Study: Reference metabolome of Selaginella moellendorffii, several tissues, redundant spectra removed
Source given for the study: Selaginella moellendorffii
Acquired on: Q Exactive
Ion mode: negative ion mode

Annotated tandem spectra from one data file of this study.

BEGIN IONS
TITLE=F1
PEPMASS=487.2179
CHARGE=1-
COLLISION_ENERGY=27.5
59.0138 100 C2H3O2-
71.0138 11 C3H3O2-
89.0242 7 C3H5O3-
101.0242 7 C4H5O3-
121.0293 7 C7H5O2-
139.0762 11 C8H11O2-
168.0794 18 C9H12O3-•
217.1232 9 C14H17O2-
235.1338 11 C14H19O3-
247.1332 8
265.1442 30 C15H21O4-
427.1981 25 C21H31O9- (C2H4O2 lost)
487.2180 8 C23H35O11- precursor
END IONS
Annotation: Ion formula C23H35O11-; adduct and structure open. (p = 0.91)

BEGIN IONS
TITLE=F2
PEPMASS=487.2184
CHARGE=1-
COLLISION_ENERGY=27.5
59.0138 94 C2H3O2-
71.0136 26 C3H3O2-
73.0293 38 C3H5O2-
83.0136 9 C4H3O2-
85.0291 4 C4H5O2-
89.0246 7 C3H5O3-
91.9514 5
101.0241 28 C4H5O3-
199.0263 4
221.1542 8 C14H21O2-
239.1652 5 C14H23O3-
401.2170 7
443.2287 100 C22H35O9- (CO2 lost)
END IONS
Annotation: Ion C23H35O11-, likely [M-H]- of C23H36O11; structure open. (p = 0.98)

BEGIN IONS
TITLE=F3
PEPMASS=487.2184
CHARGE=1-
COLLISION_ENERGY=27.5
59.0138 100 C2H3O2-
71.0137 7 C3H3O2-
113.0243 6 C5H5O3-
119.0501 4 C8H7O-
123.0450 5 C7H7O2-
152.0838 9
153.0919 15 C9H13O2-
195.0484 6
205.1232 7 C13H17O2-
367.1758 25 C19H27O7- (C4H8O4 lost)
385.1843 5
427.1973 33 C21H31O9- (C2H4O2 lost)
END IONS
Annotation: Ion formula C23H35O11-; adduct and structure open. (p = 0.98)

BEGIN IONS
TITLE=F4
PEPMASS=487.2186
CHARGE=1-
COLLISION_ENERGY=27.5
59.0137 100 C2H3O2-
71.0135 8 C3H3O2-
73.0293 16 C3H5O2-
101.0240 13 C4H5O3-
223.1341 4 C13H19O3-
443.1899 10
END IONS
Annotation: Ion formula probably C23H35O11-. (p = 0.83)

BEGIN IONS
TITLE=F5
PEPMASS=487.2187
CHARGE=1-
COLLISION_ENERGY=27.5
59.0138 100 C2H3O2-
71.0138 10 C3H3O2-
73.0294 9 C3H5O2-
101.0241 9 C4H5O3-
113.0244 4 C5H5O3-
151.0762 9 C9H11O2-
152.0842 10
153.0919 54 C9H13O2-
205.1232 17 C13H17O2-
223.1339 13 C13H19O3-
367.1764 13 C19H27O7- (C4H8O4 lost)
427.1972 46 C21H31O9- (C2H4O2 lost)
END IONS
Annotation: Ion formula C23H35O11-; adduct and structure open. (p = 0.98)

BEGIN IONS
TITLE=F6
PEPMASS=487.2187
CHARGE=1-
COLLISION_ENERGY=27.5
59.0138 100 C2H3O2-
71.0137 16 C3H3O2-
73.0292 4 C3H5O2-
101.0242 15 C4H5O3-
113.0245 10 C5H5O3-
357.2264 5
443.2291 14 C22H35O9- (CO2 lost)
END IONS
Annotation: Ion formula probably C23H35O11-. (p = 0.83)

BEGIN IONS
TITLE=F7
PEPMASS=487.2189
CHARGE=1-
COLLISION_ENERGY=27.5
59.0138 100 C2H3O2-
71.0138 10 C3H3O2-
73.0293 6 C3H5O2-
101.0241 8 C4H5O3-
111.0450 5 C6H7O2-
113.0242 5 C5H5O3-
427.1964 5
487.2181 24 C23H35O11- precursor
END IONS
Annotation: Ion formula probably C23H35O11-. (p = 0.83)

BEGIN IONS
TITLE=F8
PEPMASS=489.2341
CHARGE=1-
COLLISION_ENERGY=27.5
59.0138 100 C2H3O2-
71.0137 16 C3H3O2-
73.0293 8 C3H5O2-
85.0296 5 C4H5O2-
89.0243 22 C3H5O3-
101.0245 16 C4H5O3-
113.0241 9 C5H5O3-
119.0350 7 C4H7O4-
122.0374 15 C7H6O2-•
133.0294 6 C8H5O2-
137.0607 5 C8H9O2-
150.0320 12 C8H6O3-•
165.0556 8 C9H9O3-
179.0560 9 C6H11O6-
182.0587 8
197.0818 11 C10H13O4-
429.2124 26 C21H33O9- (C2H4O2 lost)
445.1351 8
END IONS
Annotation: Ion formula C23H37O11-; adduct and structure open. (p = 1.00)

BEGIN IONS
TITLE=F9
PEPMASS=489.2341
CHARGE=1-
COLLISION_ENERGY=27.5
59.0138 100 C2H3O2-
429.2109 6
489.2349 8 C23H37O11- precursor
END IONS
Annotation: Ion formula C23H37O11-; adduct and structure open. (p = 0.92)

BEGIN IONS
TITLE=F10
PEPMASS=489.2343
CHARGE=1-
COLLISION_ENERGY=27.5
59.0138 100 C2H3O2-
369.1905 7
429.2126 15 C21H33O9- (C2H4O2 lost)
489.2336 6 C23H37O11- precursor
END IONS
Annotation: Ion formula C23H37O11-; adduct and structure open. (p = 0.92)

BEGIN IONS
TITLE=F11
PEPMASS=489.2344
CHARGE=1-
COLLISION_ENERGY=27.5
59.0138 100 C2H3O2-
429.2134 6 C21H33O9- (C2H4O2 lost)
489.2357 18 C23H37O11- precursor
END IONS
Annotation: Ion formula C23H37O11-; adduct and structure open. (p = 0.92)

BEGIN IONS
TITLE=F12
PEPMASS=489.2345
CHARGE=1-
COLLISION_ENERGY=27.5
59.0138 100 C2H3O2-
71.0137 21 C3H3O2-
73.0293 17 C3H5O2-
89.0243 16 C3H5O3-
96.9600 21
101.0243 28 C4H5O3-
113.0242 17 C5H5O3-
119.0501 10 C8H7O-
121.0295 19 C7H5O2-
121.0657 9 C8H9O-
123.0452 23 C7H7O2-
161.0453 10 C6H9O5-
165.0190 11 C8H5O4-
165.0556 15 C9H9O3-
237.1245 9
429.2132 30 C21H33O9- (C2H4O2 lost)
447.2245 9 C21H35O10- (C2H2O lost)
489.2337 12 C23H37O11- precursor
END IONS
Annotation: Ion formula C23H37O11-; adduct and structure open. (p = 1.00)

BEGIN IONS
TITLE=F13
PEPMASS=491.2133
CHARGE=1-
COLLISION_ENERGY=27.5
59.0137 52 C2H3O2-
71.0136 20 C3H3O2-
73.0294 17 C3H5O2-
85.0292 9 C4H5O2-
89.0241 8 C3H5O3-
101.0243 22 C4H5O3-
113.0242 10 C5H5O3-
155.1439 10 C10H19O-
181.1594 8 C12H21O-
199.1341 21 C11H19O3-
225.1492 5 C13H21O3-
405.2125 12 C19H33O9- (C3H2O3 lost)
447.2234 100 C21H35O10- (CO2 lost)
END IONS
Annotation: Ion formula C22H35O12-; adduct and structure open. Class: Prenol lipids. (p = 1.00)

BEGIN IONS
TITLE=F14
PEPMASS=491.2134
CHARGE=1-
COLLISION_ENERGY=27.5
59.0138 100 C2H3O2-
71.0138 37 C3H3O2-
73.0293 32 C3H5O2-
83.0139 5 C4H3O2-
85.0294 6 C4H5O2-
89.0244 17 C3H5O3-
101.0242 43 C4H5O3-
113.0241 16 C5H5O3-
431.2297 31
447.2231 69 C21H35O10- (CO2 lost)
491.2148 17 C22H35O12- precursor
END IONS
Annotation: Ion C22H35O12-, likely [M-H]- of C22H36O12; structure open. Class: Prenol lipids. (p = 0.92)

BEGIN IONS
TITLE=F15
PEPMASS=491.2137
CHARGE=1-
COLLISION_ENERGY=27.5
59.0138 100 C2H3O2-
71.0137 30 C3H3O2-
73.0293 19 C3H5O2-
85.0294 8 C4H5O2-
89.0243 20 C3H5O3-
101.0243 26 C4H5O3-
113.0243 21 C5H5O3-
119.0347 7 C4H7O4-
161.0453 7 C6H9O5-
179.0557 7 C6H11O6-
193.1230 10 C12H17O2-
251.1646 7
387.2022 32 C19H31O8- (C3H4O4 lost)
405.2143 7 C19H33O9- (C3H2O3 lost)
431.2318 12
447.2259 29 C21H35O10- (CO2 lost)
END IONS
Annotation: Ion C22H35O12-, likely [M-H]- of C22H36O12; structure open. Class: Prenol lipids. (p = 0.93)

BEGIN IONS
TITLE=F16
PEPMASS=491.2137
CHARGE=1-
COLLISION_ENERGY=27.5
57.0343 4 C3H5O-
59.0138 72 C2H3O2-
71.0137 27 C3H3O2-
73.0293 4 C3H5O2-
75.0086 22 C2H3O3-
83.0136 4 C4H3O2-
85.0293 37 C4H5O2-
87.0087 13 C3H3O3-
89.0243 4 C3H5O3-
95.0138 4 C5H3O2-
99.0087 12 C4H3O3-
101.0245 19 C4H5O3-
111.0084 12 C5H3O3-
113.0243 47 C5H5O3-
387.2408 10
405.2491 5
491.2115 100 C22H35O12- precursor
END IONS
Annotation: Ion formula C22H35O12-; adduct and structure open. (p = 1.00)

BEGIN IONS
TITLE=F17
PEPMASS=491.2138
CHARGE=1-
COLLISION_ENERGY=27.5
54.0639 5
55.0809 5
59.0138 69 C2H3O2-
71.0137 39 C3H3O2-
73.0294 43 C3H5O2-
76.0057 5
83.0141 6 C4H3O2-
89.0244 21 C3H5O3-
90.9391 5
101.0242 29 C4H5O3-
113.0245 8 C5H5O3-
199.1332 6
229.0684 5
248.2149 6
447.2240 100 C21H35O10- (CO2 lost)
END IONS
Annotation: Ion formula C22H35O12-; adduct and structure open. Class: Prenol lipids. (p = 1.00)

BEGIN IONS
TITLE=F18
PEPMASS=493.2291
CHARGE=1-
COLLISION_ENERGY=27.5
55.0187 7 C3H3O-
59.0138 78 C2H3O2-
71.0138 73 C3H3O2-
73.0292 29 C3H5O2-
83.0138 11 C4H3O2-
85.0296 38 C4H5O2-
89.0244 19 C3H5O3-
95.0135 6 C5H3O2-
99.0086 7 C4H3O3-
101.0243 64 C4H5O3-
113.0244 43 C5H5O3-
125.0241 3 C6H5O3-
161.0453 21 C6H9O5-
289.1650 4
433.2064 4
447.0487 3
451.2187 68 C20H35O11- (C2H2O lost)
493.2300 100 C22H37O12- precursor
END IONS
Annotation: Ion formula C22H37O12-; adduct and structure open. Class: Prenol lipids. (p = 0.99)

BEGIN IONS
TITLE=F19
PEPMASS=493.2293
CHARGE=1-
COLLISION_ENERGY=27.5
59.0138 100 C2H3O2-
71.0137 75 C3H3O2-
73.0294 27 C3H5O2-
83.0139 18 C4H3O2-
85.0294 37 C4H5O2-
87.0088 5 C3H3O3-
89.0243 46 C3H5O3-
95.0135 5 C5H3O2-
99.0086 5 C4H3O3-
101.0243 75 C4H5O3-
113.0244 46 C5H5O3-
119.0349 18 C4H7O4-
131.0347 6 C5H7O4-
161.0457 19 C6H9O5-
179.0558 12 C6H11O6-
221.0668 12 C8H13O7-
451.2174 44
493.2296 90 C22H37O12- precursor
END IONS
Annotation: Ion formula C22H37O12-; adduct and structure open. Class: Prenol lipids. (p = 0.99)

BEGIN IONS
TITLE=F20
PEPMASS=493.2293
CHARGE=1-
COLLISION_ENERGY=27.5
59.0138 46 C2H3O2-
71.0137 46 C3H3O2-
73.0295 16 C3H5O2-
83.0138 9 C4H3O2-
85.0293 21 C4H5O2-
87.0085 3 C3H3O3-
89.0243 18 C3H5O3-
95.0135 3 C5H3O2-
99.0086 3 C4H3O3-
101.0242 45 C4H5O3-
113.0243 26 C5H5O3-
119.0347 4 C4H7O4-
161.0453 9 C6H9O5-
212.0688 3
301.1414 2
331.1516 9
331.1782 13
493.2293 100 C22H37O12- precursor
END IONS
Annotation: Ion formula C22H37O12-; adduct and structure open. Class: Prenol lipids. (p = 0.99)

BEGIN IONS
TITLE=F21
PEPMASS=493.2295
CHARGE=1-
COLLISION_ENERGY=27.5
59.0138 56 C2H3O2-
61.9883 10
71.0137 56 C3H3O2-
73.0295 29 C3H5O2-
74.0308 7
85.0295 30 C4H5O2-
89.0244 15 C3H5O3-
101.0243 74 C4H5O3-
113.0241 34 C5H5O3-
161.0453 12 C6H9O5-
178.8030 7
296.0658 15
315.1810 12 C16H27O6- (C6H10O6 lost)
370.1010 10
430.1205 9
447.2246 100 C21H35O10- (CH2O2 lost)
451.2195 16 C20H35O11- (C2H2O lost)
493.2327 31 C22H37O12- precursor
END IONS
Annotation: Ion formula C22H37O12-; adduct and structure open. Class: Prenol lipids. (p = 1.00)

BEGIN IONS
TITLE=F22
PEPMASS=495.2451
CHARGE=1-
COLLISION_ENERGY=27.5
59.0139 95 C2H3O2-
71.0138 66 C3H3O2-
73.0293 15 C3H5O2-
83.0134 11 C4H3O2-
85.0293 38 C4H5O2-
89.0245 14 C3H5O3-
101.0243 67 C4H5O3-
113.0244 34 C5H5O3-
161.0454 28 C6H9O5-
191.9643 7
313.3310 7
453.2335 43 C20H37O11- (C2H2O lost)
487.5418 7
495.2468 100 C22H39O12- precursor
END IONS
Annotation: Ion C22H39O12-, likely [M-H]- of C22H40O12; structure open. (p = 0.93)

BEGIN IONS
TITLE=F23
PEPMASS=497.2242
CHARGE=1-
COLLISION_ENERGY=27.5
75.0086 100 C2H3O3-
END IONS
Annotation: Ion formula probably C21H37O13-. (p = 0.86)

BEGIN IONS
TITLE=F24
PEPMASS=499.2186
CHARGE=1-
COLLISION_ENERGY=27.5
59.0138 100 C2H3O2-
71.0137 8 C3H3O2-
101.0245 9 C4H5O3-
113.0239 5 C5H5O3-
233.1538 9
251.1650 27 C15H23O3-
395.2099 10
413.2207 12
455.2292 34 C23H35O9- (CO2 lost)
END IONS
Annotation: Ion C24H35O11-, likely [M-H]- of C24H36O11; structure open. Class: Prenol lipids. (p = 0.94)

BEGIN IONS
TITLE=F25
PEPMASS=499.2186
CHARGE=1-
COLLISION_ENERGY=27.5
59.0138 100 C2H3O2-
71.0137 8 C3H3O2-
73.0294 11 C3H5O2-
85.0294 6 C4H5O2-
89.0242 7 C3H5O3-
101.0243 8 C4H5O3-
113.0245 5 C5H5O3-
455.2300 8 C23H35O9- (CO2 lost)
END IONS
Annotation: Ion formula C24H35O11-; adduct and structure open. Class: Prenol lipids. (p = 1.00)

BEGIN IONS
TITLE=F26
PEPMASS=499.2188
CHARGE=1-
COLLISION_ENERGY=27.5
59.0138 100 C2H3O2-
71.0137 21 C3H3O2-
73.0294 23 C3H5O2-
85.0294 7 C4H5O2-
101.0242 19 C4H5O3-
113.0244 16 C5H5O3-
161.0454 10 C6H9O5-
251.1652 28 C15H23O3-
455.2302 7 C23H35O9- (CO2 lost)
457.1729 6 C21H29O11- (C3H6 lost)
END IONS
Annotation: Ion C24H35O11-, likely [M-H]- of C24H36O11; structure open. Class: Prenol lipids. (p = 0.93)

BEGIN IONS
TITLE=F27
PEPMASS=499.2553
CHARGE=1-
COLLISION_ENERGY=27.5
59.0137 100 C2H3O2-
85.0294 4 C4H5O2-
END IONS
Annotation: Ion C25H39O10-; neutral C25H40O10, RDBE 6; structure open.

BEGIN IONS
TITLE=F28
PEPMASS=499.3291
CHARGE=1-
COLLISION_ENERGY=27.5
59.0136 6
133.0532 12
134.0611 50 C8H8NO-
139.0877 6 C7H11N2O-
157.1343 8 C8H17N2O-
160.0399 4 C9H6NO2-
223.1444 10
245.1292 5 C14H17N2O2-
247.1450 100 C14H19N2O2-
342.1456 21 C18H20N3O4- (C10H23N lost)
358.2140 11 C20H28N3O3- (C8H15NO lost)
385.1992 9
499.3289 95 C28H43N4O4- precursor
END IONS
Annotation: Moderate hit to Adouetine X, CCC(C)C1NC(=O)C(NC(=O)C(CC(C)C)N(C)C)C(C(C)C)Oc2ccc(cc2)C=CNC1=O; C28H44N4O4 as [M-H]-. The formula is firmer than the structure. (Organic acids and derivatives > Carboxylic acids and derivatives)

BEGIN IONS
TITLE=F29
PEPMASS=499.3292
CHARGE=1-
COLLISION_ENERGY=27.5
133.0529 13 C6H5N4-
134.0612 47 C8H8NO-
139.0877 4 C7H11N2O-
157.1343 7 C8H17N2O-
160.0402 5 C9H6NO2-
223.1447 7 C12H19N2O2-
245.1292 5 C14H17N2O2-
247.1451 100 C14H19N2O2-
342.1460 20 C18H20N3O4- (C10H23N lost)
358.2140 11 C20H28N3O3- (C8H15NO lost)
385.2012 11 C21H27N3O4-•
499.3293 94 C28H43N4O4- precursor
END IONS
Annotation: [M-H]-, C28H44N4O4, CN(C)C(CC(C)C)C(=O)NC1C(=O)NC(C(C)CC)C(=O)NC=Cc2ccc(cc2)OC1C(C)C, Adouetine X [level 2] Isomers are not excluded. Compound class: Organic acids and derivatives / Carboxylic acids and derivatives.
